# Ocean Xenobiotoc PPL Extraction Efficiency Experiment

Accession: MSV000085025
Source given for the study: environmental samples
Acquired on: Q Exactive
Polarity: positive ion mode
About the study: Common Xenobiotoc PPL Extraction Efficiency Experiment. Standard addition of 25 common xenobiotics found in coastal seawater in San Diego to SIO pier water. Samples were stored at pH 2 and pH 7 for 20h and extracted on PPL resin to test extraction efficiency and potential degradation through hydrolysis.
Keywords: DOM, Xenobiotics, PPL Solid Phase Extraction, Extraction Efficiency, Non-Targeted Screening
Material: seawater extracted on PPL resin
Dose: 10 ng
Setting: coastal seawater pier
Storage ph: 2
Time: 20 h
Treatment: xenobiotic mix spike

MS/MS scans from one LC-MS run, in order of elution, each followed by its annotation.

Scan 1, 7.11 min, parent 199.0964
79.0548 [68] C6H7+
93.0704 [127] C7H9+
95.0860 [61] C7H11+
97.0652 [1000] C6H9O+
107.0859 [181] C8H11+ (loss of C2H4O4)
111.0808 [192] C7H11O+ (loss of C3H4O3)
121.1014 [181]
123.0442 [62] C7H7O2+ (loss of C3H8O2)
125.0599 [424] C7H9O2+ (loss of C3H6O2)
129.0912 [356] C7H13O2+ (loss of C3H2O2)
135.1169 [78]
139.0753 [818] C8H11O2+ (loss of C2H4O2)
139.1115 [83]
155.0702 [93] C8H11O3+ (loss of C2H4O)
Best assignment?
The ion is C10H15O4+.

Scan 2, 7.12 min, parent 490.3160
93.0704 [64] C7H9+
110.0968 [931] C7H12N+
416.3160 [97] C26H42NO3+ (loss of C2H2O3)
472.3060 [408] C28H42NO5+ (loss of H2O)
490.3164 [1000] precursor
Annotation?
The ion is C28H44NO6+.

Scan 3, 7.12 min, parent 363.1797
107.0858 [164] C8H11+
145.1012 [196] C11H13+
157.1012 [174] C12H13+
171.1167 [159] C13H15+
257.1537 [198] C17H21O2+
271.1694 [198] C18H23O2+ (loss of C2H4O4)
281.1536 [182] C19H21O2+ (loss of CH6O4)
285.1488 [228] C18H21O3+ (loss of C2H6O3)
299.1642 [400] C19H23O3+ (loss of CH2O2 + H2O)
303.1595 [165] C18H23O4+ (loss of C2H4O2)
317.1750 [358] C19H25O4+ (loss of CH2O2)
327.1592 [293] C20H23O4+ (loss of 2 H2O)
345.1699 [467] C20H25O5+ (loss of H2O)
363.1791 [1000] precursor
Which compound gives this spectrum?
Likely formula C20H26O6 ([M+H]+, ion C20H27O6+).

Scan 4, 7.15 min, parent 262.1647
93.0703 [57] C7H9+
107.0858 [150] C8H11+
125.0962 [221] C8H13O+
135.0804 [135] C9H11O+
153.0908 [1000] C9H13O2+
167.1065 [88] C10H15O2+ (loss of C2H9NO3)
181.0857 [495] C10H13O3+ (loss of C2H11NO2)
185.1170 [53] C10H17O3+ (loss of C2H7NO2)
199.0963 [387] C10H15O4+ (loss of C2H9NO)
213.1119 [444] C11H17O4+ (loss of CH7NO)
Which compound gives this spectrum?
Likely formula C12H20O5 ([M+NH4]+, ion C12H24NO5+).
Chance of each structure for C12H20O5 [M+NH4]+: 42% dimethyl 4-oxodecanedioate, COC(=O)CCCCCC(=O)CCC(=O)OC; 4% dimethyl 5-oxodecanedioate, COC(=O)CCCCC(=O)CCCC(=O)OC; 54% none of these

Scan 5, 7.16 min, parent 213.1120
79.0548 [76] C6H7+
91.0546 [59] C7H7+
93.0703 [120] C7H9+
107.0858 [335] C8H11+
117.0700 [63] C9H9+ (loss of C2H8O4)
125.0962 [615] C8H13O+ (loss of C3H4O3)
135.0804 [164] C9H11O+ (loss of C2H6O3)
135.1167 [70] C10H15+ (loss of CH2O4)
153.0908 [1000] C9H13O2+ (loss of C2H4O2)
163.0751 [91] C10H11O2+ (loss of CH6O2)
177.1273 [62]
181.0857 [216] C10H13O3+ (loss of CH4O)
195.1378 [89]
199.0963 [103] C10H15O4+ (loss of CH2)
Which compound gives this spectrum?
The ion is C11H17O4+. Possibly formed in the source. May be an in-source fragment of 4.

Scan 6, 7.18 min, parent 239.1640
81.0704 [182] C6H9+
93.0703 [166] C7H9+
95.0860 [216] C7H11+
107.0859 [177] C8H11+
109.1015 [242] C8H13+
119.0858 [240] C9H11+
121.1014 [172]
123.0806 [319] C8H11O+
133.1013 [258]
161.1324 [242] C12H17+ (loss of C2H6O3)
179.1067 [250]
211.1692 [226]
221.1534 [214] C14H21O2+ (loss of H2O)
239.1639 [1000] precursor
Identity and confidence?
Level 3: related to the [M+H-H2O]+ ion of 5-hydroxyculmorin, CC1(C)C(O)CCC2(C)C3C(O)CC2(C)C(O)C31, with +O -CH2 (+1.9793 Da). That gives C14H23O3+. The formula is firmer than the structure.

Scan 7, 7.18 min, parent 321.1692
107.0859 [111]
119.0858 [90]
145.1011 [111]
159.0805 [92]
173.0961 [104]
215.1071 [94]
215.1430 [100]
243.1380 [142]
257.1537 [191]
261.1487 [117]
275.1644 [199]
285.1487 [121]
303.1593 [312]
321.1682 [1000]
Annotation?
No annotation.

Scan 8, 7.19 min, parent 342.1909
83.0497 [186] C5H7O+
135.0805 [218] C9H11O+
177.0909 [183] C11H13O2+
205.0858 [255]
223.0962 [234] C12H15O4+
233.1534 [159] C15H21O2+
247.1328 [239] C15H19O3+ (loss of C2H9NO3)
261.1488 [351] C16H21O3+ (loss of CH7NO3)
275.1280 [166] C16H19O4+ (loss of CH9NO2)
279.1588 [1000] C16H23O4+ (loss of CH5NO2)
289.1438 [173] C17H21O4+ (loss of 2 H2O + NH3)
293.1386 [259] C16H21O5+ (loss of CH7NO)
307.1541 [599] C17H23O5+ (loss of H2O + NH3)
325.1638 [351]
Identity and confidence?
Likely formula C17H24O6 ([M+NH4]+, ion C17H28NO6+).

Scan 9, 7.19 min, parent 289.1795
85.0653 [146] C5H9O+
135.0806 [112] C9H11O+
171.1169 [125] C13H15+
175.0755 [118] C11H11O2+
185.1325 [136] C14H17+
187.1117 [163] C13H15O+
189.1273 [172] C13H17O+
205.1223 [159] C13H17O2+ (loss of C5H8O)
213.1273 [228] C15H17O+ (loss of C3H8O2)
219.1378 [145] C14H19O2+ (loss of C4H6O)
229.1561 [217]
231.1378 [820] C15H19O2+ (loss of C3H6O)
271.1689 [390] C18H23O2+ (loss of H2O)
289.1797 [1000] precursor
What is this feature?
The ion is C18H25O3+.

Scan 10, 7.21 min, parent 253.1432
107.0858 [87] C8H11+
133.1012 [96]
137.0598 [148] C8H9O2+
137.0961 [105] C9H13O+
138.0675 [173] C8H10O2+•
139.0753 [270] C8H11O2+
161.0960 [124] C11H13O+ (loss of C3H8O3)
175.1117 [92] C12H15O+ (loss of C2H6O3)
179.1066 [263] C11H15O2+ (loss of C3H6O2)
193.1223 [138] C12H17O2+ (loss of C2H4O2)
195.1015 [179] C11H15O3+ (loss of C3H6O)
221.1172 [197] C13H17O3+ (loss of CH4O)
235.1326 [109] C14H19O3+ (loss of H2O)
253.1431 [1000] precursor
Annotation?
The ion is C14H21O4+.

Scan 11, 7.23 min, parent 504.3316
81.0705 [42] C6H9+
93.0704 [68] C7H9+
109.0651 [48] C7H9O+
110.0968 [922] C7H12N+
135.0805 [41] C9H11O+
430.3320 [68] C27H44NO3+ (loss of C2H2O3)
486.3220 [272] C29H44NO5+ (loss of H2O)
504.3327 [1000] precursor
What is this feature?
The ion is C29H46NO6+.

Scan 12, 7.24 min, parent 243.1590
81.0704 [128] C6H9+
91.0547 [203] C7H7+
95.0860 [148] C7H11+
105.0702 [255] C8H9+
119.0857 [173] C9H11+
133.1012 [1000]
149.0233 [137]
151.1118 [281] C10H15O+ (loss of C3H8O3)
161.0960 [492] C11H13O+ (loss of C2H10O3)
161.1324 [316] C12H17+ (loss of CH6O4)
179.1066 [744] C11H15O2+ (loss of C2H8O2)
179.1426 [257] C12H19O+ (loss of CH2O2 + H2O)
189.1273 [137] C13H17O+ (loss of 3 H2O)
207.1379 [304] C13H19O2+ (loss of 2 H2O)
What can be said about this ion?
Likely formula C13H22O4 ([M+H]+, ion C13H23O4+).
Chance of each structure for C13H22O4 [M+H]+: 37% dimethyl undec-3-enedioate, COC(=O)CC=CCCCCCCC(=O)OC; 3% dimethyl 5-methylidenedecanedioate, C=C(CCCCC(=O)OC)CCCC(=O)OC; 60% none of these

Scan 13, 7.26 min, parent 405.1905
81.0706 [164] C6H9+
93.0705 [175] C7H9+
107.0860 [200] C8H11+
109.0649 [163] C7H9O+
109.1015 [229] C8H13+
119.0857 [180] C9H11+
159.0802 [221] C11H11O+
159.1170 [178] C12H15+
173.0962 [199] C12H13O+
234.1126 [178]
341.1749 [255] C21H25O4+ (loss of CH2O2 + H2O)
359.1850 [161]
387.1800 [309] C22H27O6+ (loss of H2O)
405.1894 [1000] precursor
Annotation?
Likely formula C22H28O7 ([M+H]+, ion C22H29O7+).

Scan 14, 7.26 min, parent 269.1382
81.0704 [321] C6H9+
95.0860 [377] C7H11+
107.0859 [351] C8H11+
109.1015 [311] C8H13+
111.0443 [365] C6H7O2+
121.1014 [666]
123.0806 [1000] C8H11O+
149.0961 [663] C10H13O+
163.1116 [349] C11H15O+
187.1482 [324]
191.1066 [617] C12H15O2+ (loss of C2H6O3)
195.1015 [349] C11H15O3+ (loss of C3H6O2)
209.1168 [395] C12H17O3+ (loss of C2H4O2)
237.1122 [308] C13H17O4+ (loss of CH4O)
Identity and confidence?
The ion is C14H21O5+. Possibly formed in the source.

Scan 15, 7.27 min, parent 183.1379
79.0548 [208] C6H7+
81.0705 [813] C6H9+
83.0861 [194] C6H11+
91.0547 [86] C7H7+ (loss of C4H12O2)
95.0860 [1000] C7H11+ (loss of C4H8O2)
97.1016 [136] C7H13+ (loss of C4H6O2)
105.0703 [160] C8H9+ (loss of C3H10O2)
107.0859 [190] C8H11+ (loss of C3H8O2)
109.0651 [114] C7H9O+ (loss of C4H10O)
113.9640 [67]
119.0858 [86] C9H11+ (loss of C2H8O2)
123.0806 [115] C8H11O+ (loss of C3H8O)
137.1325 [273] C10H17+ (loss of CH2O2)
147.1168 [95] C11H15+ (loss of 2 H2O)
Annotation?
The ion is C11H19O2+.

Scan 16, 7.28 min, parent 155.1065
81.0705 [145] C6H9+ (loss of C3H6O2)
95.0860 [166] C7H11+ (loss of C2H4O2)
97.0652 [45] C6H9O+ (loss of C3H6O)
109.1015 [1000] C8H13+ (loss of CH2O2)
113.0964 [48] C7H13O+ (loss of C2H2O)
137.0961 [48] C9H13O+ (loss of H2O)
155.1066 [107] precursor
What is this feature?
Likely formula C9H14O2 ([M+H]+, ion C9H15O2+).
Chance of each structure for C9H14O2 [M+H]+: 43% 2-nonen-4-olide, CCCCCC1C=CC(=O)O1; 5% 2-butan-2-yl-2,3-dihydropyran-6-one, CCC(C)C1CC=CC(=O)O1; 3% 2-butyl-3-methyl-2H-furan-5-one, CCCCC1OC(=O)C=C1C; 49% none of these

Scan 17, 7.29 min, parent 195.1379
79.0548 [204] C6H7+
93.0704 [431] C7H9+
105.0702 [240] C8H9+ (loss of C4H10O2)
107.0859 [401] C8H11+ (loss of C4H8O2)
119.0857 [286] C9H11+ (loss of C3H8O2)
121.1014 [1000]
123.0806 [225] C8H11O+ (loss of C4H8O)
135.0806 [300] C9H11O+ (loss of C3H8O)
135.1168 [448] C10H15+ (loss of C2H4O2)
137.0961 [206] C9H13O+ (loss of C3H6O)
149.0962 [250] C10H13O+ (loss of C2H6O)
149.1325 [218] C11H17+ (loss of CH2O2)
177.1273 [525] C12H17O+ (loss of H2O)
195.1377 [774] precursor
Annotation?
The ion is C12H19O2+.

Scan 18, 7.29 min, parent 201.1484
79.0548 [152] C6H7+
81.0705 [957] C6H9+
83.0861 [335] C6H11+
91.0547 [102] C7H7+
95.0860 [1000] C7H11+
97.1016 [233] C7H13+
105.0702 [188] C8H9+ (loss of C3H12O3)
107.0859 [296] C8H11+ (loss of C3H10O3)
121.1013 [112]
137.1325 [801] C10H17+ (loss of CH2O2 + H2O)
147.1168 [472] C11H15+ (loss of 3 H2O)
155.1429 [89] C10H19O+ (loss of CH2O2)
183.1379 [84] C11H19O2+ (loss of H2O)
201.1482 [506] precursor
Best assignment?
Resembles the [M+H-H2O]+ spectrum of Brassylic acid (O=C(O)CCCCCCCCCCCC(=O)O, m/z 227.1642); the precursor differs by -C2H2. That gives C11H21O3+. Treat the relationship as a lead only.

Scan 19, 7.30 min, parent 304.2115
81.0705 [313] C6H9+
83.0861 [144] C6H11+
95.0860 [349] C7H11+
109.1016 [200] C8H13+
111.0444 [125] C6H7O2+
113.0600 [218] C6H9O2+
121.1014 [224]
145.1011 [114] C11H13+
187.1482 [890] C14H19+
205.1587 [746] C14H21O+ (loss of CH9NO4)
223.1692 [1000] C14H23O2+ (loss of CH7NO3)
233.1536 [136] C15H21O2+ (loss of H9NO3)
251.1641 [266] C15H23O3+ (loss of 2 H2O + NH3)
269.1747 [174] C15H25O4+ (loss of H2O + NH3)
Annotation?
Likely formula C15H26O5 ([M+NH4]+, ion C15H30NO5+).

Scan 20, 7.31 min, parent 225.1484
81.0705 [532] C6H9+
95.0860 [543] C7H11+
107.0859 [456] C8H11+
109.1015 [481] C8H13+
119.0858 [574] C9H11+
121.1014 [423]
123.0806 [423] C8H11O+
147.1169 [547] C11H15+ (loss of C2H6O3)
149.1326 [648] C11H17+ (loss of C2H4O3)
161.1325 [600] C12H17+ (loss of CH2O2 + H2O)
165.0911 [555] C10H13O2+ (loss of C3H8O)
179.1431 [391] C12H19O+ (loss of CH2O2)
207.1380 [1000] C13H19O2+ (loss of H2O)
225.1471 [411] precursor
Identity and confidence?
Likely formula C13H20O3 ([M+H]+, ion C13H21O3+).

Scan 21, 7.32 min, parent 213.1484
93.0704 [294] C7H9+
95.0860 [78] C7H11+
107.0859 [183] C8H11+
109.1015 [123] C8H13+
119.0857 [445] C9H11+ (loss of C3H10O3)
121.1013 [114]
135.0806 [79] C9H11O+ (loss of C3H10O2)
135.1169 [263] C10H15+ (loss of C2H6O3)
137.0961 [202] C9H13O+ (loss of C3H8O2)
139.0753 [115] C8H11O2+ (loss of C4H10O)
149.1325 [236] C11H17+ (loss of CH2O2 + H2O)
159.1168 [159] C12H15+ (loss of 3 H2O)
177.1274 [370] C12H17O+ (loss of 2 H2O)
195.1379 [1000] C12H19O2+ (loss of H2O)
What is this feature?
The ion is C12H21O3+.

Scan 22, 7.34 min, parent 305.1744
109.0651 [64] C7H9O+
149.0961 [61] C10H13O+
159.1169 [56] C12H15+
171.1169 [51] C13H15+
173.0961 [1000] C12H13O+
191.1066 [80] C12H15O2+
195.1015 [72] C11H15O3+
201.1274 [60] C14H17O+
227.1427 [89] C16H19O+ (loss of C2H6O3)
245.1165 [52]
245.1534 [262] C16H21O2+ (loss of C2H4O2)
259.1693 [72] C17H23O2+ (loss of CH2O2)
287.1639 [135] C18H23O3+ (loss of H2O)
305.1742 [247] precursor
What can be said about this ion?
The ion is C18H25O4+.

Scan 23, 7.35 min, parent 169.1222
81.0705 [195] C6H9+ (loss of C4H8O2)
95.0860 [57] C7H11+ (loss of C3H6O2)
99.0809 [228] C6H11O+ (loss of C4H6O)
109.0652 [71] C7H9O+ (loss of C3H8O)
109.1015 [53] C8H13+ (loss of C2H4O2)
113.0600 [104] C6H9O2+ (loss of C4H8)
123.1170 [97] C9H15+ (loss of CH2O2)
141.1274 [1000] C9H17O+ (loss of CO)
169.1223 [113] precursor
Which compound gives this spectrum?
The ion is C10H17O2+.

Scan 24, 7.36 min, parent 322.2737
84.0814 [128] C5H10N+
101.0601 [253] C5H9O2+
112.0760 [132] C6H10NO+
116.0710 [116] C5H10NO2+
118.0865 [472] C5H12NO2+
130.0863 [362] C6H12NO2+
184.1332 [479] C10H18NO2+
186.1489 [292] C10H20NO2+
198.1492 [172] C11H20NO2+
252.1956 [402] C15H26NO2+ (loss of C5H10)
254.2113 [749] C15H28NO2+ (loss of C5H8)
287.1641 [121]
305.1743 [152]
322.2737 [1000] precursor
Identity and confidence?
The ion is C20H36NO2+.

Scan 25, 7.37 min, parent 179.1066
81.0705 [55] C6H9+ (loss of C5H6O2)
91.0547 [140] C7H7+ (loss of C4H8O2)
93.0704 [61] C7H9+ (loss of C4H6O2)
105.0702 [318] C8H9+ (loss of C3H6O2)
107.0858 [83] C8H11+ (loss of C3H4O2)
109.1015 [53] C8H13+ (loss of C3H2O2)
119.0857 [101] C9H11+ (loss of C2H4O2)
133.1012 [1000]
137.0597 [58] C8H9O2+ (loss of C3H6)
143.0855 [70] C11H11+ (loss of 2 H2O)
151.0755 [50] C9H11O2+ (loss of C2H4)
151.1117 [323] C10H15O+ (loss of CO)
161.0960 [234] C11H13O+ (loss of H2O)
179.1066 [650] precursor
Identity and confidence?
The ion is C11H15O2+.

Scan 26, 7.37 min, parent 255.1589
81.0704 [226] C6H9+
83.0497 [280] C5H7O+
93.0703 [220] C7H9+
95.0859 [261] C7H11+
107.0859 [185] C8H11+
111.0443 [1000] C6H7O2+
121.1013 [260]
163.1480 [179] C12H19+ (loss of C2H4O4)
173.1324 [170] C13H17+ (loss of CH6O4)
181.1585 [579] C12H21O+ (loss of C2H2O3)
209.1534 [353] C13H21O2+ (loss of CH2O2)
219.1378 [170] C14H19O2+ (loss of 2 H2O)
237.1482 [505] C14H21O3+ (loss of H2O)
255.1587 [338] precursor
What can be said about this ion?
The ion is C14H23O4+.

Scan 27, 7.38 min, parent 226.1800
81.0705 [298] C6H9+
83.0861 [244] C6H11+
93.0704 [144] C7H9+
95.0860 [265] C7H11+
97.1016 [180] C7H13+
107.0859 [231] C8H11+
121.1014 [206]
163.1481 [369] C12H19+ (loss of CH5NO2)
173.1325 [121] C13H17+ (loss of 2 H2O + NH3)
180.1746 [834] C12H22N+ (loss of CH2O2)
181.1586 [131] C12H21O+ (loss of CH3NO)
198.1853 [95]
208.1696 [231] C13H22NO+ (loss of H2O)
226.1800 [1000] precursor
Which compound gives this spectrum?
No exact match. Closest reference: Brassylic acid, O=C(O)CCCCCCCCCCCC(=O)O ([M+H-H2O]+ 227.1642), shifted by -0.9840 (+HN -O). That gives C13H24NO2+. Probably O replaced by NH (such as acid to amide); the site is not known. The link is tentative.

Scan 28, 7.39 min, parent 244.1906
81.0704 [105] C6H9+
83.0861 [75] C6H11+
95.0860 [93] C7H11+
97.1016 [61] C7H13+
107.0859 [86] C8H11+
121.1013 [64]
163.1480 [169] C12H19+ (loss of CH7NO3)
167.0702 [126]
173.1324 [55] C13H17+ (loss of H9NO3)
180.1746 [327] C12H22N+ (loss of CH2O2 + H2O)
181.1586 [69] C12H21O+ (loss of CH5NO2)
198.1852 [55] C12H24NO+ (loss of CH2O2)
208.1694 [125] C13H22NO+ (loss of 2 H2O)
226.1800 [1000] C13H24NO2+ (loss of H2O)
Annotation?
Likely formula C13H25NO3 ([M+H]+, ion C13H26NO3+).
Chance of each structure for C13H25NO3 [M+H]+: 21% 13-amino-13-oxotridecanoic acid, NC(=O)CCCCCCCCCCCC(=O)O (in silico); 79% none of these

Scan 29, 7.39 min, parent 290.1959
81.0705 [190] C6H9+
111.0444 [323] C6H7O2+
135.1168 [165] C10H15+
159.1168 [371] C12H15+
177.1274 [826] C12H17O+
181.0858 [203]
181.1586 [177] C12H21O+
195.1380 [178] C12H19O2+ (loss of C2H9NO3)
205.1224 [172] C13H17O2+ (loss of CH11NO3)
209.0808 [245]
209.1535 [706] C13H21O2+ (loss of CH7NO3)
223.1327 [274] C13H19O3+ (loss of CH9NO2)
237.1484 [571] C14H21O3+ (loss of 2 H2O + NH3)
255.1590 [1000] C14H23O4+ (loss of H2O + NH3)
What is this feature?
Likely formula C14H24O5 ([M+NH4]+, ion C14H28NO5+).

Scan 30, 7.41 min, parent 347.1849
93.0703 [188] C7H9+
107.0858 [188] C8H11+
157.1011 [234] C12H13+
171.1166 [199] C13H15+
173.0960 [183] C12H13O+
241.1221 [189] C16H17O2+
255.1381 [189] C17H19O2+ (loss of C3H8O3)
269.1525 [194]
283.1696 [330] C19H23O2+ (loss of CH2O2 + H2O)
301.1801 [347] C19H25O3+ (loss of CH2O2)
311.1646 [216] C20H23O3+ (loss of 2 H2O)
329.1377 [236]
329.1751 [496] C20H25O4+ (loss of H2O)
347.1848 [1000] precursor
What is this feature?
The ion is C20H27O5+.

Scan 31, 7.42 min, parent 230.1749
81.0705 [75] C6H9+
93.0704 [93] C7H9+
95.0860 [73] C7H11+
97.0652 [84] C6H9O+
107.0859 [127] C8H11+
135.1169 [426] C10H15+ (loss of C2H9NO3)
152.1433 [190] C10H18N+ (loss of C2H6O3)
153.1274 [253] C10H17O+ (loss of C2H7NO2)
170.1539 [75] C10H20NO+ (loss of C2H4O2)
177.1273 [213] C12H17O+ (loss of 2 H2O + NH3)
180.1380 [118] C11H18NO+ (loss of CH6O2)
195.1380 [413] C12H19O2+ (loss of H2O + NH3)
198.1488 [1000] C11H20NO2+ (loss of CH4O)
213.1483 [117] C12H21O3+ (loss of NH3)
What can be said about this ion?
Likely formula C12H23NO3 ([M+H]+, ion C12H24NO3+).

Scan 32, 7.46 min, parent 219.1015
105.0703 [53] C8H9+
119.0857 [61] C9H11+
131.0856 [95] C10H11+ (loss of C3H4O3)
145.1011 [112] C11H13+ (loss of C2H2O3)
159.0443 [52] C10H7O2+ (loss of C3H8O)
159.0806 [101] C11H11O+ (loss of C2H4O2)
159.1168 [140]
173.0959 [112] C12H13O+ (loss of CH2O2)
173.1323 [109]
177.0908 [57] C11H13O2+ (loss of C2H2O)
191.1065 [78] C12H15O2+ (loss of CO)
201.0909 [77] C13H13O2+ (loss of H2O)
201.1272 [56]
219.1014 [1000] precursor
What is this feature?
The ion is C13H15O3+.

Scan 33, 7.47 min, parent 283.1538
131.0857 [243] C10H11+
145.1012 [296] C11H13+
149.0961 [171] C10H13O+
151.1116 [168] C10H15O+
173.0961 [302] C12H13O+
177.0910 [410] C11H13O2+
179.1066 [659] C11H15O2+
191.1065 [385] C12H15O2+ (loss of C3H8O3)
205.1222 [323] C13H17O2+ (loss of C2H6O3)
209.1164 [184]
219.1015 [301] C13H15O3+ (loss of C2H8O2)
223.1326 [1000] C13H19O3+ (loss of C2H4O2)
251.1273 [329]
283.1520 [307] precursor
Which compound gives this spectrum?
Likely formula C15H22O5 ([M+H]+, ion C15H23O5+).
